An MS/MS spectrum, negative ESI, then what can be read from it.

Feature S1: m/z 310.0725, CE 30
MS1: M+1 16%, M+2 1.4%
93.0345: 1 <C6H5O-> / 104.9645: 1 / 109.0291: 2 <C6H5O2-> / 130.0427: 1 <C9H6O-•> / 137.9107: 1 / 145.0293: 2 <C9H5O2- (C8H7NO3 lost)> / 158.0378: 1 / 161.0242: 3 <C9H5O3- (C8H7NO2 lost)> / 173.0245: 2 / 188.0351: 5 <C10H6NO3- (C7H6O2 lost)> / 199.1910: 1 / 200.0344: 3 <C11H6NO3- (C6H6O2 lost)> / 201.0432: 9 <C11H7NO3-•> / 202.0505: 2 <C11H8NO3- (C6H4O2 lost)> / 216.0305: 2 <C11H6NO4- (C6H6O lost)> / 217.0374: 5 <C11H7NO4-•> / 221.0598: 1 <C15H9O2- (C2H3NO3 lost)> / 239.0714: 9 <C15H11O3- (C2HNO2 lost)> / 249.0548: 1 <C16H9O3- (CH3NO2 lost)> / 249.9158: 1 / 260.9178: 1 / 267.0656: 5 <C16H11O4- (HNCO lost)> / 292.0616: 2 <C17H10NO4- (H2O lost)> / 310.0719: 100 <precursor>
Interpretation: Likely formula C17H13NO5 ([M-H]-, ion C17H12NO5-). Confidence 0.99. It comes off at 411 s.
Chance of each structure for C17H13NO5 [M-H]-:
  19% O=C1NC(=O)C(c2ccc(O)cc2)=C1Cc1ccc(O)c(O)c1 (in silico)
  5% O=C1NC(=O)C(c2ccc(O)c(O)c2)=C1Cc1ccc(O)cc1 (in silico)
  76% none of these

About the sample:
Acquired on: Thermo Scientific Q Exactive Plus
